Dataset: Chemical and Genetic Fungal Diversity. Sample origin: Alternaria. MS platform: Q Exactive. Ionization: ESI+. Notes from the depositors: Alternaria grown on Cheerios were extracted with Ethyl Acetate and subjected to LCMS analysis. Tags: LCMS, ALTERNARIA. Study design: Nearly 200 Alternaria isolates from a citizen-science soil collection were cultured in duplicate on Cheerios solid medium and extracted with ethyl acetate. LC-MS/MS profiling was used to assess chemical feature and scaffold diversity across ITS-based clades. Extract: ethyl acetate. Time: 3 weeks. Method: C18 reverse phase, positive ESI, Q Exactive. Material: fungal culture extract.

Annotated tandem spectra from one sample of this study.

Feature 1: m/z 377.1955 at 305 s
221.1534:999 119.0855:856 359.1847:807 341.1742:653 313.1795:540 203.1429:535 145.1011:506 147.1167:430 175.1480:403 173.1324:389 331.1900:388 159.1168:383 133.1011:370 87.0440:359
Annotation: Peaks explained: 221.1534 C14H21O2+, 119.0855 C9H11+. Ion C21H29O6+, likely [M+H]+ of C21H28O6; structure open.

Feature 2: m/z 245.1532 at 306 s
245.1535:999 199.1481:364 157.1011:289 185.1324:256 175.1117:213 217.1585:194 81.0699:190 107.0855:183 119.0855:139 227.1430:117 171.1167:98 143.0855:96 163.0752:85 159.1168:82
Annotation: Main product ions: 199.1481 C15H19+, 157.1011 C12H13+. The ion is C16H21O2+.

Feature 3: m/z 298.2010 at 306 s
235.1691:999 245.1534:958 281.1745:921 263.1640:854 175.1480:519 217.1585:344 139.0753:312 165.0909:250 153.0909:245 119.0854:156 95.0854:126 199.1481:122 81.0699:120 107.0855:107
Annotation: Fragment formulas: 281.1745 C16H25O4+, 263.1640 C16H23O3+, 245.1534 C16H21O2+, 235.1691 C15H23O2+. Level 3: related to the [M+NH4]+ ion of Ambrosic acid, C=C(C(=O)O)C1CC2(C)C(=O)CCC23OC1CC3C, with +CH4 (+16.0313 Da). (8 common, 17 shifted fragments) That gives C16H24O4 ([M+NH4]+). Treat the relationship as a lead only.

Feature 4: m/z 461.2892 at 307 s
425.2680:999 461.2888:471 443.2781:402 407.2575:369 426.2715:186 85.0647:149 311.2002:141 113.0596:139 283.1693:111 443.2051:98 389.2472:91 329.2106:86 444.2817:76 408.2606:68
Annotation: Peaks explained: 443.2781 C27H39O5+, 425.2680 C27H37O4+, 407.2575 C27H35O3+, 85.0647 C5H9O+. The ion is C27H41O6+. Likely class: Steroids and steroid derivatives.

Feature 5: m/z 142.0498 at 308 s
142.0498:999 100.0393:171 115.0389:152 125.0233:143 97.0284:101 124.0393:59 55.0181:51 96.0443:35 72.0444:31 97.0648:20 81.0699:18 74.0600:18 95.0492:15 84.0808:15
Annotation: The ion is C6H8NO3+.

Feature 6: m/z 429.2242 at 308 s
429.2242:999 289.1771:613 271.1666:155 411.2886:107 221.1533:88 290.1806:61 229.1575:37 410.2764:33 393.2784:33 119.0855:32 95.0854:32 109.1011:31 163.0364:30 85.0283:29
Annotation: Fragment formulas: 289.1771 C16H26NaO3+, 271.1666 C16H24NaO2+. Ion C23H34NaO6+, likely [M+Na]+ of C23H34O6; structure open.

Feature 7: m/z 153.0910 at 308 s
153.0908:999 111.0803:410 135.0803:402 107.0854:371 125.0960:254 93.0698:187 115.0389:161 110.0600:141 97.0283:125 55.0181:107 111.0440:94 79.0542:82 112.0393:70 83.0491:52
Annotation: Fragments: 135.0803 C9H11O+, 111.0803 C7H11O+. The ion is C9H13O2+.

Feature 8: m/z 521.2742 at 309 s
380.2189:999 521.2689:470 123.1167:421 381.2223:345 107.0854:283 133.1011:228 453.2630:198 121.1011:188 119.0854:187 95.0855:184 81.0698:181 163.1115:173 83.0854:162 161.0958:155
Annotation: Main product ions: 123.1167 C9H15+, 107.0854 C8H11+. Tentative composition C28H41O9+.

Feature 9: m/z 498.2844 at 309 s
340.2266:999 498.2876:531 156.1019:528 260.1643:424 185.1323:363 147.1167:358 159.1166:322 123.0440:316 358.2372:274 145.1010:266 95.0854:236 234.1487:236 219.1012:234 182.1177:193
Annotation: Peaks explained: 340.2266 C22H30NO2+, 260.1643 C16H22NO2+, 185.1323 C14H17+, 159.1166 C12H15+, 156.1019 C8H14NO2+, 147.1167 C11H15+. The ion is C29H40NO6+.

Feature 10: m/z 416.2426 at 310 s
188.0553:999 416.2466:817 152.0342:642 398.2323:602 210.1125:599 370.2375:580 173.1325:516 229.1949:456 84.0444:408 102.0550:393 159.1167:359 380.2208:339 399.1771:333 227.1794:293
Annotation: Unassigned.

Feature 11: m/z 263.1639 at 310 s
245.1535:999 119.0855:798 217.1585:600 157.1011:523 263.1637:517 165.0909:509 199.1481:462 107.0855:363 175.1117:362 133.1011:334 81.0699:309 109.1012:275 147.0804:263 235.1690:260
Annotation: Assigned ions: 245.1535 C16H21O2+, 217.1585 C15H21O+, 157.1011 C12H13+, 119.0855 C9H11+. The ion is C16H23O3+.

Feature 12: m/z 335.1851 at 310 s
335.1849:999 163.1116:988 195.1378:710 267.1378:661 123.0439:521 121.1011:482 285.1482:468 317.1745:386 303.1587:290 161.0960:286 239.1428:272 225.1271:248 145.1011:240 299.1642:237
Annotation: Main product ions: 267.1378 C18H19O2+, 195.1378 C12H19O2+, 163.1116 C11H15O+, 123.0439 C7H7O2+. The ion is C19H27O5+.

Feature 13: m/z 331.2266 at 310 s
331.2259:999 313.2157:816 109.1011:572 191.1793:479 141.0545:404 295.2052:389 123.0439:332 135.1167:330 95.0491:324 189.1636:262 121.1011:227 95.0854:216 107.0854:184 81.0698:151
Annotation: Fragments: 313.2157 C21H29O2+, 191.1793 C14H23+, 141.0545 C7H9O3+, 109.1011 C8H13+. The ion is C21H31O3+. Likely class: Prenol lipids.

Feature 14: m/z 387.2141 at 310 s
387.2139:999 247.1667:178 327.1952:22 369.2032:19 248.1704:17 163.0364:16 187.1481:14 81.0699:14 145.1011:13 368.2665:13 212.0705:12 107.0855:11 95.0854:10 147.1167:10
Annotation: Main product ions: 369.2032 C21H30NaO4+, 327.1952 C21H27O3+, 247.1667 C14H24NaO2+, 187.1481 C14H19+, 163.0364 C7H8NaO3+, 81.0699 C6H9+. Ion C21H32NaO5+, likely [M+Na]+ of C21H32O5; structure open.

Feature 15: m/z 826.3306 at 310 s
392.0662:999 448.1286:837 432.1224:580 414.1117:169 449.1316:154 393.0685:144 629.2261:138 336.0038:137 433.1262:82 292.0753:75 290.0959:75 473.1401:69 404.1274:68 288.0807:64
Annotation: Not annotated.

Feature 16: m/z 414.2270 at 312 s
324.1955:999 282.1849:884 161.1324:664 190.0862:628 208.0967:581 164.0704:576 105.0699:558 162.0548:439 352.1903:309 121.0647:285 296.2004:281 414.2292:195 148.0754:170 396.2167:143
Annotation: Fragment formulas: 324.1955 C21H26NO2+, 282.1849 C19H24NO+, 161.1324 C12H17+. Ion C24H32NO5+, likely [M+H]+ of C24H31NO5; structure open.

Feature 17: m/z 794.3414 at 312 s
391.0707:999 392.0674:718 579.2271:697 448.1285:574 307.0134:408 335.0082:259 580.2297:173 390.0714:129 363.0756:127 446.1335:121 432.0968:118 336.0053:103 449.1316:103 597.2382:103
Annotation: No annotation.

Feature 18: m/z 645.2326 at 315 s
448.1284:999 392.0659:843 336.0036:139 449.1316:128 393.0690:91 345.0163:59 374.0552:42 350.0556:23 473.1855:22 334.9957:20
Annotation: Unknown.

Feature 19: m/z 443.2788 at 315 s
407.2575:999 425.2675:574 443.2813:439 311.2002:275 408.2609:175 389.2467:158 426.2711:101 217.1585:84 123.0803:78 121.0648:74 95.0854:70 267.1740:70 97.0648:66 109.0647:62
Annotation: Assigned ions: 425.2675 C27H37O4+, 407.2575 C27H35O3+, 389.2467 C27H33O2+, 311.2002 C21H27O2+. The ion is C27H39O5+.

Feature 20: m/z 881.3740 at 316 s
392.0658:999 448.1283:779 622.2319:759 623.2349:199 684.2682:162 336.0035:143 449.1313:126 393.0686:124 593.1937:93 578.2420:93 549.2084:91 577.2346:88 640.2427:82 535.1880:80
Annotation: Not annotated.

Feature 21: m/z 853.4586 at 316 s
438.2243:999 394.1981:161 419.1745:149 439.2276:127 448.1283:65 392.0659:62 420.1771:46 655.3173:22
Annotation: No annotation.

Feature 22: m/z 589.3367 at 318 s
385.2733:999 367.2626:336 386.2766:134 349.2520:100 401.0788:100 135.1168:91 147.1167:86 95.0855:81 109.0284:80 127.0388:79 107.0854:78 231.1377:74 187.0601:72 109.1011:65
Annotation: Assigned ions: 385.2733 C25H37O3+, 367.2626 C25H35O2+, 349.2520 C25H33O+, 147.1167 C11H15+, 135.1168 C10H15+, 95.0855 C7H11+. Ion C33H49O9+, likely [M+H]+ of C33H48O9; structure open.

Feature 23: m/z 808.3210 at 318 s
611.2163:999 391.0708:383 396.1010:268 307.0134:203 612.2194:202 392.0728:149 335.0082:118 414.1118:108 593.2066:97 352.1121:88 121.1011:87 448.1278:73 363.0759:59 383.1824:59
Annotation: No confident match or formula.

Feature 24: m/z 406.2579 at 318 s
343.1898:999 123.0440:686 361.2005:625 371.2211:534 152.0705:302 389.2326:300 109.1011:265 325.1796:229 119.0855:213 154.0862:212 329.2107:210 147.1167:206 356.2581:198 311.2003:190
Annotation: Fragment formulas: 343.1898 C21H27O4+, 123.0440 C7H7O2+. The ion is C23H36NO5+. Likely class: Prenol lipids.

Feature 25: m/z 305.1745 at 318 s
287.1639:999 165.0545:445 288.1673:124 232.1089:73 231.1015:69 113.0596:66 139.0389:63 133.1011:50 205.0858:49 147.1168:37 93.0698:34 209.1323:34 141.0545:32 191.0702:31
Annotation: Main product ions: 287.1639 C18H23O3+, 231.1015 C14H15O3+, 165.0545 C9H9O3+. The ion is C18H25O4+.

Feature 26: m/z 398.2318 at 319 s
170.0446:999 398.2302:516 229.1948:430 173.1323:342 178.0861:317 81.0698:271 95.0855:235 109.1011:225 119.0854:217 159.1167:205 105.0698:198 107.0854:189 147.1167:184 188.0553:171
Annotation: Fragments: 229.1948 C17H25+, 173.1323 C13H17+, 170.0446 C7H8NO4+. The ion is C24H32NO4+.

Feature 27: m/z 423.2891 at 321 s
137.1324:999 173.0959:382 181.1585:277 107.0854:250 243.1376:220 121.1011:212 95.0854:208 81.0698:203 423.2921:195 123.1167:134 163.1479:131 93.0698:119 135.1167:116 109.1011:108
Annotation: Peaks explained: 181.1585 C12H21O+, 173.0959 C12H13O+, 137.1324 C10H17+. Tentative composition C28H39O3+.

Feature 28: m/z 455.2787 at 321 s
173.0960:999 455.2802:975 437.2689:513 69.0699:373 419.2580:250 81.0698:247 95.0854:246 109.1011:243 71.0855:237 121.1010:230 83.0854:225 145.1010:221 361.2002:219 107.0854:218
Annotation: Fragment formulas: 437.2689 C28H37O4+, 173.0960 C12H13O+, 69.0699 C5H9+. The ion is C28H39O5+.

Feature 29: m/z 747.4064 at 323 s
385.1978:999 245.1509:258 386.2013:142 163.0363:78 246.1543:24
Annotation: Peaks explained: 385.1978 C21H30NaO5+, 245.1509 C14H22NaO2+, 163.0363 C7H8NaO3+. The ion is C42H60NaO10+. Likely class: Naphthopyrans.

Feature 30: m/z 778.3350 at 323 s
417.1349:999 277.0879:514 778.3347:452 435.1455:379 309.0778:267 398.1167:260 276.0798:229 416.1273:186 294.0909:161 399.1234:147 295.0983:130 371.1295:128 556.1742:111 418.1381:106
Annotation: Not annotated.

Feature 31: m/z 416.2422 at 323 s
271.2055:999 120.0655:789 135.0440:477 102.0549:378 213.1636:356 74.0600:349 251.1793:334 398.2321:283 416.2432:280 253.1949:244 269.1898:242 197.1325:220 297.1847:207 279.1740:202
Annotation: The ion is C24H34NO5+.

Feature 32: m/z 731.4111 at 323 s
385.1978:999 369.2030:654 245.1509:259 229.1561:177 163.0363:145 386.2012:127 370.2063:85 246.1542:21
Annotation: Unassigned.

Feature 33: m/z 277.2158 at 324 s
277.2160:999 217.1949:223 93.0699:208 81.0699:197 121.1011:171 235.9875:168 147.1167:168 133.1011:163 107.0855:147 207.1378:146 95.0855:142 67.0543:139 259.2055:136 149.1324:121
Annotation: Main product ions: 217.1949 C16H25+, 93.0699 C7H9+. The ion is C18H29O2+. Likely class: Fatty Acyls.
